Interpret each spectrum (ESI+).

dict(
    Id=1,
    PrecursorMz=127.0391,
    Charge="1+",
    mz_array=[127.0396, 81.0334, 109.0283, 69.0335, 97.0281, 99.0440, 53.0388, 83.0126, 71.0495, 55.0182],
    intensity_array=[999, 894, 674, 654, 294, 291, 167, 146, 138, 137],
    label=["C6H7O3+ precursor", "C5H5O+", "C6H5O2+", "C4H5O+", "C5H5O2+", "C5H7O2+", "C4H5+", "C4H3O2+", "C4H7O+", "C3H3O+"]
)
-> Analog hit: Monomethyl glutaric acid | COC(=O)CCCC(=O)O | [M+H-H2O]+ | delta -2.0157 | -H2. That gives C6H7O3+. The scaffold is a hypothesis. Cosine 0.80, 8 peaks. Observed at 0.6 min.

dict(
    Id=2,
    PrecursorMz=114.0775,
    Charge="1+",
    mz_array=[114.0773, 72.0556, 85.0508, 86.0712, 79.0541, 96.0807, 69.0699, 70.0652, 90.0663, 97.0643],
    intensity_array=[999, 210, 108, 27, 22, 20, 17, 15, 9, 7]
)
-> C3H8N5+; most likely C3H7N5 as [M+H]+. No structure assigned. Observed at 0.6 min.
Candidates for C3H7N5 [M+H]+, with the chance of each: 1,4-dihydro-1,3,5-triazine-2,6-diamine, NC1=NCN=C(N)N1, p=0.43 | none of these, p=0.57

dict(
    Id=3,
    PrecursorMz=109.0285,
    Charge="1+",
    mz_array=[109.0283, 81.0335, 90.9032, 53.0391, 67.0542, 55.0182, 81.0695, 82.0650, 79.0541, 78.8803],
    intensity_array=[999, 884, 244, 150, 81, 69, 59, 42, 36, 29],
    label=["C6H5O2+ precursor", "C5H5O+", "", "C4H5+", "", "C3H3O+", "", "", "", ""]
)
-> The ion is C6H5O2+. Observed at 0.7 min.
Candidates, with the chance of each: 1,4-benzoquinone, O=C1C=CC(=O)C=C1 as [M+H]+, p=0.27 | 5-Hydroxymethyl-2-furancarboxaldehyde, O=Cc1ccc(CO)o1 as [M+H-H2O]+, p=0.10 | 1,2-Benzoquinone, O=C1C=CC=CC1=O as [M+H]+, p=0.06 | none of these, p=0.57

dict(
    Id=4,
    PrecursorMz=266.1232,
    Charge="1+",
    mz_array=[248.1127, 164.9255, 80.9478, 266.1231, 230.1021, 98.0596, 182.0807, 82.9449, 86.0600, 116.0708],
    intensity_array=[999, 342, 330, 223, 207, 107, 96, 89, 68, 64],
    label=["C10H18NO6+", "", "", "C10H20NO7+ precursor", "C10H16NO5+", "C5H8NO+", "C9H12NO3+", "", "C4H8NO+", "C5H10NO2+"]
)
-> C10H20NO7+; most likely C10H19NO7 as [M+H]+. No structure assigned. Observed at 0.7 min.

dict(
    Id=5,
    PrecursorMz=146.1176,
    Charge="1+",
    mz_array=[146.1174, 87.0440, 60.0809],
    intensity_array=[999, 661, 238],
    label=["C7H16NO2+ precursor", "C4H7O2+", "C3H10N+"]
)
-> The ion is C7H16NO2+. Observed at 0.7 min.

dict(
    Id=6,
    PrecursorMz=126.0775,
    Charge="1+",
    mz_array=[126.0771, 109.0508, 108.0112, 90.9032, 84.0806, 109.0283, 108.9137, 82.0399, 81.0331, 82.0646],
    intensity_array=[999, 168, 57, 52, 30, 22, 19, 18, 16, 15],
    label=["C4H8N5+ precursor", "C4H5N4+", "", "", "", "", "", "C3H4N3+", "", ""]
)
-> C4H8N5+; most likely C4H7N5 as [M+H]+. No structure assigned. Class: Diazines. Observed at 0.7 min.
Candidates for C4H7N5 [M+H]+, with the chance of each: pyrimidine-4,5,6-triamine, Nc1ncnc(N)c1N, p=0.44 | 2-imino-5H-pyrimidine-4,6-diamine, N=C1N=C(N)CC(N)=N1, p=0.07 | pyrazine-2,3,5-triamine, Nc1cnc(N)c(N)n1, p=0.04 | 2-(1H-imidazol-5-yl)guanidine, NC(N)=Nc1cnc[nH]1, p=0.04 | none of these, p=0.41

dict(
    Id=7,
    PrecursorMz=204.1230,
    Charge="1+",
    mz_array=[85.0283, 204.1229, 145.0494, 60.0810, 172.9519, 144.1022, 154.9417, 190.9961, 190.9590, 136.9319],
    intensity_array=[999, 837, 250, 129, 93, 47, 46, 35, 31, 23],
    label=["C4H5O2+", "C9H18NO4+ precursor", "C6H9O4+", "C3H10N+", "", "C7H14NO2+", "", "", "", ""]
)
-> The ion is C9H18NO4+. Observed at 1.0 min.
Candidates, with the chance of each: Acetylcarnitine, CC(=O)OC(CC(=O)O)C[N+](C)(C)C as [M]+, p=0.36 | (3-acetyloxy-3-carboxypropyl)-trimethylazanium, CC(=O)OC(CC[N+](C)(C)C)C(=O)[O-] as [M]+, p=0.04 | none of these, p=0.60

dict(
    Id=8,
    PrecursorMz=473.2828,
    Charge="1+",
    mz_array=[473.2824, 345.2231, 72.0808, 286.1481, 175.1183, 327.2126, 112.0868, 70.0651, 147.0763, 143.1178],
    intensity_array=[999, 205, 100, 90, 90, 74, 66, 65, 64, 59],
    label=["C19H37N8O6+ precursor", "C14H29N6O4+", "C4H10N+", "", "C6H15N4O2+", "C14H27N6O3+", "C5H10N3+", "C4H8N+", "C5H11N2O3+", "C7H15N2O+"]
)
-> C19H37N8O6+; most likely C19H36N8O6 as [M+H]+. No structure assigned. Observed at 1.0 min.
Candidates for C19H36N8O6 [M+H]+, with the chance of each: CC(NC(=O)C(N)C(C)C)C(=O)NC(CCCNC(=N)N)C(=O)NC(CCC(N)=O)C(=O)O (in silico), p=0.11 | none of these, p=0.89

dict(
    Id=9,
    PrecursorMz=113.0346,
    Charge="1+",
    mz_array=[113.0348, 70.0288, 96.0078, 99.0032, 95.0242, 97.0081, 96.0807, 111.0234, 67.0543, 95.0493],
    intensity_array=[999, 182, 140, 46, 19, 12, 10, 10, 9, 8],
    label=["C4H5N2O2+ precursor", "C3H4NO+", "C4H2NO2+", "", "C4H3N2O+", "", "", "", "", ""]
)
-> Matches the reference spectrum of Uracil. Formula C4H4N2O2, ion [M+H]+, structure O=c1cc[nH]c(=O)[nH]1. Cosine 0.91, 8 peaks. Observed at 1.0 min.

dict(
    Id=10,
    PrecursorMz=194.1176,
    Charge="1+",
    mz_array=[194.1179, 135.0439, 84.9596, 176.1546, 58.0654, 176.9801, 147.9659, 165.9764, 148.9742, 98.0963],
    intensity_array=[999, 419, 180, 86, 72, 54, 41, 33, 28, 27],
    label=["C11H16NO2+ precursor", "C8H7O2+", "", "", "C3H8N+", "", "", "", "", "C6H12N+"]
)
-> The ion is C11H16NO2+. Observed at 1.0 min.
Candidates for C11H16NO2 [M]+, with the chance of each: (4-carboxyphenyl)methyl-trimethylazanium, C[N+](C)(C)Cc1ccc(C(=O)O)cc1, p=0.52 | (3-carboxyphenyl)methyl-trimethylazanium, C[N+](C)(C)Cc1cccc(C(=O)O)c1, p=0.05 | none of these, p=0.43

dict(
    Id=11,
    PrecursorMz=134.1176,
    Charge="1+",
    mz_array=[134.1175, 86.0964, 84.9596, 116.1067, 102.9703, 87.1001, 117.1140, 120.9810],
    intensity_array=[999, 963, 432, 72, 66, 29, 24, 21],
    label=["C6H16NO2+ precursor", "C5H12N+", "", "C6H14NO+", "", "", "", ""]
)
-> The ion is C6H16NO2+. Observed at 1.0 min.

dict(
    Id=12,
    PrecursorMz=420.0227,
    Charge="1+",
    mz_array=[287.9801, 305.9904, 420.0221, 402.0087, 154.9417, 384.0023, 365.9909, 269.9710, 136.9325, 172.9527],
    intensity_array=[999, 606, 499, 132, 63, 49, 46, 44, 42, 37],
    label=["C11H5F2KN3S+", "", "C16H13F2KN3O4S+ precursor", "", "", "C16H9F2KN3O2S+", "C16H7F2KN3OS+", "", "", ""]
)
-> Level 4: C16H13F2N3O4S | [M+K]+. Observed at 1.1 min.

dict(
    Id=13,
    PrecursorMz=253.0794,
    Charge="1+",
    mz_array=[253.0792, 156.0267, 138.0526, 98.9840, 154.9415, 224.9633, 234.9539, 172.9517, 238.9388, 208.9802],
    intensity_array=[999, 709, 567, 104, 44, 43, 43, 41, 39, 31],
    label=["C9H14N2NaO5+ precursor", "C4H7NNaO4+", "C5H9NNaO2+", "", "", "", "", "", "", ""]
)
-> C9H14N2NaO5+; most likely C9H14N2O5 as [M+Na]+. No structure assigned. Class: Carboxylic acids and derivatives. Observed at 1.1 min.
Candidates for C9H14N2O5 [M+Na]+, with the chance of each: Aspartyl-proline, NC(CC(=O)O)C(=O)N1CCCC1C(=O)O, p=0.24 | H-Pro-Asp-OH, O=C(O)CC(NC(=O)C1CCCN1)C(=O)O, p=0.04 | none of these, p=0.72

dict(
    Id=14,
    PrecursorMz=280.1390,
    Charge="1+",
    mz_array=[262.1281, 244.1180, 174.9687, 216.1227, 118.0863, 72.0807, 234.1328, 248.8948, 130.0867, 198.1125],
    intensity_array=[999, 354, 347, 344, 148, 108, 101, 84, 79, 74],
    label=["C11H20NO6+", "C11H18NO5+", "", "C10H18NO4+", "C5H12NO2+", "C4H10N+", "C10H20NO5+", "", "C6H12NO2+", "C10H16NO3+"]
)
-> C11H22NO7+; most likely C11H21NO7 as [M+H]+. No structure assigned. Observed at 1.1 min.
Candidates for C11H21NO7 [M+H]+, with the chance of each: N-(1-Deoxy-1-fructosyl)valine, CC(C)C(NCC1(O)OC(CO)C(O)C1O)C(=O)O, p=0.15 | CC(C)C(NCC(=O)C(O)C(O)C(O)CO)C(=O)O, p=0.08 | N-(1-deoxy-fructopyranos-1-yl)-valine betaine, CC(C)C(NCC1(O)OCC(O)C(O)C1O)C(=O)O, p=0.07 | none of these, p=0.70

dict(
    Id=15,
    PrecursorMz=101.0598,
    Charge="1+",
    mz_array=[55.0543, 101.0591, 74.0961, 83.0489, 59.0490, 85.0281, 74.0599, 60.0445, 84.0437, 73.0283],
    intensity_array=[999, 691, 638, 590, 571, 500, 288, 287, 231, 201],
    label=["C4H7+", "C5H9O2+ precursor", "", "C5H7O+", "C3H7O+", "C4H5O2+", "", "", "", "C3H5O2+"]
)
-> C5H9O2+; most likely C5H8O2 as [M+H]+. No structure assigned. Observed at 1.2 min.
Candidates for C5H8O2 [M+H]+, with the chance of each: Acetylacetone, CC(=O)CC(C)=O, p=0.29 | 4-Oxopentanal, CC(=O)CCC=O, p=0.10 | Glutaraldehyde, O=CCCCC=O, p=0.09 | none of these, p=0.52

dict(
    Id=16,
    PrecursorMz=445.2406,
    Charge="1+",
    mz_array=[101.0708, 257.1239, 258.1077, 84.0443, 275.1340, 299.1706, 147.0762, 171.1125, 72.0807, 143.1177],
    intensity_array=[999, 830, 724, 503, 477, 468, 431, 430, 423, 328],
    label=["C4H9N2O+", "C10H17N4O4+", "C10H16N3O5+", "C4H6NO+", "C10H19N4O5+", "C13H23N4O4+", "C5H11N2O3+", "C8H15N2O2+", "C4H10N+", "C7H15N2O+"]
)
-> C18H33N6O7+; most likely C18H32N6O7 as [M+H]+. No structure assigned. Class: Polypeptides. Observed at 1.4 min.
Candidates for C18H32N6O7 [M+H]+, with the chance of each: CC(NC(=O)C(N)C(C)C)C(=O)NC(CCC(N)=O)C(=O)NC(CCC(N)=O)C(=O)O (in silico), p=0.13 | none of these, p=0.87

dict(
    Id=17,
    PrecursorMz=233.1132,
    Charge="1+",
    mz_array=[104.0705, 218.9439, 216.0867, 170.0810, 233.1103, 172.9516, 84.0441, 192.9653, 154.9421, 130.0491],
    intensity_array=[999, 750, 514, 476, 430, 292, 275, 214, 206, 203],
    label=["C4H10NO2+", "", "C9H14NO5+", "C8H12NO3+", "C9H17N2O5+ precursor", "", "C4H6NO+", "", "", "C5H8NO3+"]
)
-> C9H17N2O5+; most likely C9H16N2O5 as [M+H]+. No structure assigned. Observed at 1.5 min.
Candidates for C9H16N2O5 [M+H]+, with the chance of each: gamma-Glutamyl-GABA, NC(CCC(=O)NCCCC(=O)O)C(=O)O, p=0.20 | CC(CNC(=O)CCC(N)C(=O)O)C(=O)O, p=0.11 | none of these, p=0.69

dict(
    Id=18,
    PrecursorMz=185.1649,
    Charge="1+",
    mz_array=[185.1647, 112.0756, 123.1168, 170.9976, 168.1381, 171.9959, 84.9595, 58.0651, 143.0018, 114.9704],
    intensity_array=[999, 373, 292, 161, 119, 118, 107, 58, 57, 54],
    label=["C10H21N2O+ precursor", "C6H10NO+", "C9H15+", "", "C10H18NO+", "", "", "C3H8N+", "", ""]
)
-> The ion is C10H21N2O+. Observed at 1.7 min.

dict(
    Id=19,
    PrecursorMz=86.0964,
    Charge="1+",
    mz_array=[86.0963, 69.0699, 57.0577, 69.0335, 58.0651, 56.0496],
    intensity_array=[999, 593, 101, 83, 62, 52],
    label=["C5H12N+ precursor", "C5H9+", "", "", "C3H8N+", "C3H6N+"]
)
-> The ion is C5H12N+. Observed at 1.8 min.

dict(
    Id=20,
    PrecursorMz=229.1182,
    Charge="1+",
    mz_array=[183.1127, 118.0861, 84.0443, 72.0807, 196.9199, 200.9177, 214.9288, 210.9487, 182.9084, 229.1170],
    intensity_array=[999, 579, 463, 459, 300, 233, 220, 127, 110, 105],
    label=["C9H15N2O2+", "C5H12NO2+", "C4H6NO+", "C4H10N+", "", "", "", "", "", "C10H17N2O4+ precursor"]
)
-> C10H17N2O4+; most likely C10H16N2O4 as [M+H]+. No structure assigned. Observed at 1.9 min.
Candidates, with the chance of each: Pyroglutamylvaline, CC(C)C(NC(=O)C1CCC(=O)N1)C(=O)O as [M+H]+, p=0.18 | H-glu-val-oh, CC(C)C(NC(=O)C(N)CCC(=O)O)C(=O)O as [M+H-H2O]+, p=0.05 | none of these, p=0.77

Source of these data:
Organism: Mus musculus
MS platform: Q Exactive HF
Study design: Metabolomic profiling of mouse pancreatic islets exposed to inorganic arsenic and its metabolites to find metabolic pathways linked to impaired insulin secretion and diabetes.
Material: pancreatic islets
Study: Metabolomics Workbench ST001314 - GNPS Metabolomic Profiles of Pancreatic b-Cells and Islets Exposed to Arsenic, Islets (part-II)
